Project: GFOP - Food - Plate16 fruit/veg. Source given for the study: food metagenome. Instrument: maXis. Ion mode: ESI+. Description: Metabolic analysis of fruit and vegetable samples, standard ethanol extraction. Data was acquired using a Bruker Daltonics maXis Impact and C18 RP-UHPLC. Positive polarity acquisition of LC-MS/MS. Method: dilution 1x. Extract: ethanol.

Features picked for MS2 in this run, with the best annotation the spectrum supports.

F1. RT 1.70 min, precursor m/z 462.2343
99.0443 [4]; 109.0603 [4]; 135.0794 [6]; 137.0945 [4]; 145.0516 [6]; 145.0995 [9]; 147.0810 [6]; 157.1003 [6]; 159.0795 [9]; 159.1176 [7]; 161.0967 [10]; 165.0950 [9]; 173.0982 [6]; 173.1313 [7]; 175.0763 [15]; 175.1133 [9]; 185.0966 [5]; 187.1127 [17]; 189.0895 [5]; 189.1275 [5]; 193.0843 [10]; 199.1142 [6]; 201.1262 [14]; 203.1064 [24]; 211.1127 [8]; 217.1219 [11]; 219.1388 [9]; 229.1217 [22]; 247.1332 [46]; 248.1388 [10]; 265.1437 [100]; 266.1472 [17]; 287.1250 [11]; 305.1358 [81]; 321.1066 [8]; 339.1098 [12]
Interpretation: Likely formula C21H32O10 ([M+NH4]+, ion C21H36NO10+). Another ion of the same compound would help confirm this. (p = 0.91)

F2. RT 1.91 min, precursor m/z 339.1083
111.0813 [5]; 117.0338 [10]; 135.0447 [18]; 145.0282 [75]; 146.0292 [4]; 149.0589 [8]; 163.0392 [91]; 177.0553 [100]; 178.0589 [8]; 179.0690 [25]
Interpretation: The ion is C16H19O8+. (p = 1.00)

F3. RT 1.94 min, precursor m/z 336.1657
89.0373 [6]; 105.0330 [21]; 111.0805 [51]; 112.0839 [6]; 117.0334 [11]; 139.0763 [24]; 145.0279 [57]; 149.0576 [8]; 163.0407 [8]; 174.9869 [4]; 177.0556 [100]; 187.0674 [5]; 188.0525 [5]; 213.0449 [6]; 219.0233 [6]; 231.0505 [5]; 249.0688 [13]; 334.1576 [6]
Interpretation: No confident match or formula.

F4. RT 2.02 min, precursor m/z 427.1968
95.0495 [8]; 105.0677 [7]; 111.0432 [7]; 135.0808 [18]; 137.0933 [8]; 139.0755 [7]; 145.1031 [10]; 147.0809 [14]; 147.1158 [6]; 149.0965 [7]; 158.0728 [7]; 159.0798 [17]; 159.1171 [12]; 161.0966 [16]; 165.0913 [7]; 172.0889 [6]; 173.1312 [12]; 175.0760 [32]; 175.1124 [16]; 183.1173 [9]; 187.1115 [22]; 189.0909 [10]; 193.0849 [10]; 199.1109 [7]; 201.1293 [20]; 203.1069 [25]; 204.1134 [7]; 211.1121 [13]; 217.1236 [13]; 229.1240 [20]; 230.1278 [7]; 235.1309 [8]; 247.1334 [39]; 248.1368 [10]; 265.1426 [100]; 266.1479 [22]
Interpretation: Likely formula C21H30O9 ([M+H]+, ion C21H31O9+). (p = 0.92)

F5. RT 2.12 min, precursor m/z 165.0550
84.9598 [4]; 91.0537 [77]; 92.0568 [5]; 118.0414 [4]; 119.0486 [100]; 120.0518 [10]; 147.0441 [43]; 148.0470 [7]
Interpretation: Assigned ions: 119.0486 C8H7O+, 91.0537 C7H7+. The ion is C9H9O3+. Likely class: Cinnamic acids and derivatives. (p = 1.00)

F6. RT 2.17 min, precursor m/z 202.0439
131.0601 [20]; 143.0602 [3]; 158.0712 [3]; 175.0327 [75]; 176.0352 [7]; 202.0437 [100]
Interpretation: Putatively Thiabendazole (C10H7N3S, [M+H]+): c1ccc2[nH]c(-c3cscn3)nc2c1. (Organoheterocyclic compounds / Benzimidazoles)

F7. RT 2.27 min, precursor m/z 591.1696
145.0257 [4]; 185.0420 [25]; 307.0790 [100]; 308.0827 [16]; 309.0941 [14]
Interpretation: Assigned ions: 309.0941 C13H18NaO7+, 307.0790 C13H16NaO7+, 185.0420 C6H10NaO5+. The ion is C26H32NaO14+. (p = 0.96)

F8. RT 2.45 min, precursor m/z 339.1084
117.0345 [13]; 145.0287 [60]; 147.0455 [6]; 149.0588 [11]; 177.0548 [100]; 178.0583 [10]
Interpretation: The ion is C16H19O8+. Likely class: Cinnamic acids and derivatives. (p = 0.99)

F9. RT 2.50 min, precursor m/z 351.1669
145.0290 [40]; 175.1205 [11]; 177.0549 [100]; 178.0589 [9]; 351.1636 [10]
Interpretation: Likely formula C16H22N4O5 ([M+H]+, ion C16H23N4O5+). Likely class: Carboxylic acids and derivatives. (p = 0.99).
Ranked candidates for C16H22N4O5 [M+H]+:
COc1cc(C=CC(=O)NC(CCCNC(=N)N)C(=O)O)ccc1O (in silico), p=20%
COc1ccc(C=CC(=O)NC(CCCN=C(N)N)C(=O)O)cc1O, p=6%
none of these, p=74%

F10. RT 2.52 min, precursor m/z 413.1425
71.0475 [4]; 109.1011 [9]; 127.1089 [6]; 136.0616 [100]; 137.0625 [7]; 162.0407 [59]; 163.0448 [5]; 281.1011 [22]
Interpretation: [M+H]+ of N6-Threonylcarbamoyladenosine (C15H20N6O8); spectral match. CC(O)C(NC(=O)Nc1ncnc2c1ncn2C1OC(CO)C(O)C1O)C(=O)O. Compound class: Purine nucleosides.

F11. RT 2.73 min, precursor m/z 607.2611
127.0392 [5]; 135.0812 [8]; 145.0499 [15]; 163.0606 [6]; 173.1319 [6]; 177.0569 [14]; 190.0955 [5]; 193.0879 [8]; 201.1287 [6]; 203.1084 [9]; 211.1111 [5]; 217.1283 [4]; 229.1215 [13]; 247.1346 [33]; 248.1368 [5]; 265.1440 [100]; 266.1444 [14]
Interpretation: The ion is C27H43O15+. (p = 0.94)

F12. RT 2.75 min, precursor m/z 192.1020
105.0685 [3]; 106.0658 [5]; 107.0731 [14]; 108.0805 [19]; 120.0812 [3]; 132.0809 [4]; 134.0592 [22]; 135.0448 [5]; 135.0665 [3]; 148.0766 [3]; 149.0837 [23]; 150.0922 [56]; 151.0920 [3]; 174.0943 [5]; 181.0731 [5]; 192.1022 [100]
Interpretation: The ion is C11H14NO2+. Likely class: Pyridines and derivatives. (p = 1.00)

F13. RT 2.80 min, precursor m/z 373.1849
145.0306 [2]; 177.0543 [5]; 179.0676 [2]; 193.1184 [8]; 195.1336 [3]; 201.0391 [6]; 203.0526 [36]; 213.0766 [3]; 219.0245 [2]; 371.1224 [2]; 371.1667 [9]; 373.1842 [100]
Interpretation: Peaks explained: 203.0526 C6H12NaO6+, 201.0391 C8H9O6+, 177.0543 C10H9O3+. Likely formula C16H30O8 ([M+Na]+, ion C16H30NaO8+). Likely class: Fatty Acyls. (p = 0.96)

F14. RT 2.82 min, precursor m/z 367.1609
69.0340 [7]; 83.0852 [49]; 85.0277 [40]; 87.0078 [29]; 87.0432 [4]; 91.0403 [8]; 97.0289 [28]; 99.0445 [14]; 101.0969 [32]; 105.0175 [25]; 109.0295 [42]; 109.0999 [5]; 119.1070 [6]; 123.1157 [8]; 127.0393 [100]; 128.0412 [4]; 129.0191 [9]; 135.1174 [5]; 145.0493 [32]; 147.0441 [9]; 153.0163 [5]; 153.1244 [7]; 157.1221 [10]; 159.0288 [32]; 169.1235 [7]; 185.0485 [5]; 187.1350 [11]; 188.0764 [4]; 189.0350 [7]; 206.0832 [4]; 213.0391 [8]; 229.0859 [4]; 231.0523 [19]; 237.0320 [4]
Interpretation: Likely formula C15H26O10 ([M+H]+, ion C15H27O10+). Likely class: Fatty Acyls. (p = 0.98)

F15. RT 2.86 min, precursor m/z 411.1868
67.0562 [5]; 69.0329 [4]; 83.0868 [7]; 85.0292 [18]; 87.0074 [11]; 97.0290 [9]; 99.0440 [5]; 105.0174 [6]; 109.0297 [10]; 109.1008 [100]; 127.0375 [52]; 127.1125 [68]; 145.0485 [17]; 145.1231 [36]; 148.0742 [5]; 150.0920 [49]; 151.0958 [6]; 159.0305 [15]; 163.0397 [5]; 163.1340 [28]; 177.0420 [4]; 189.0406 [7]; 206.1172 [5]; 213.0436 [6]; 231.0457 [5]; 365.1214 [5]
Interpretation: The ion is C17H31O11+. (p = 0.92)

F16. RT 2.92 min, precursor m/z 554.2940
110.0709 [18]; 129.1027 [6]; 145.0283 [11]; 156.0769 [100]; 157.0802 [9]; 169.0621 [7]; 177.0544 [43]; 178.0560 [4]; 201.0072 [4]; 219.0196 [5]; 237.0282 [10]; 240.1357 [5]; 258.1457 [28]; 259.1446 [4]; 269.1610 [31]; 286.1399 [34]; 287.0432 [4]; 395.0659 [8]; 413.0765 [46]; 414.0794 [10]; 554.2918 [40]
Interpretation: Likely formula C24H39N7O8 ([M+H]+, ion C24H40N7O8+). Likely class: Polypeptides. (p = 0.95)

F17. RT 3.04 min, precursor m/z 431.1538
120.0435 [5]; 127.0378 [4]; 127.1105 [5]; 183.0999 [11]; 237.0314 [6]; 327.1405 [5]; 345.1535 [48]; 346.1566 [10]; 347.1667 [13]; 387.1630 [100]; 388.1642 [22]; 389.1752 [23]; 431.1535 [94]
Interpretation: Fragment formulas: 387.1630 C16H28NaO9+, 347.1667 C14H28NaO8+, 345.1535 C16H25O8+. Likely formula C17H28O11 ([M+Na]+, ion C17H28NaO11+). (p = 0.93)

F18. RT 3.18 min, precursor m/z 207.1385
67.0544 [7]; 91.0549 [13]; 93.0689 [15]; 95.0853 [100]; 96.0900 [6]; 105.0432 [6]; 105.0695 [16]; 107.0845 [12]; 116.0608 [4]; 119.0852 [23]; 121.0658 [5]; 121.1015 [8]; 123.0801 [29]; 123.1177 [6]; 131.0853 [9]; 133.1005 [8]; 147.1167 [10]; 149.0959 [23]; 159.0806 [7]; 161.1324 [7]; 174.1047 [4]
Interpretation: Peaks explained: 123.0801 C8H11O+, 95.0853 C7H11+. The ion is C13H19O2+. (p = 1.00)
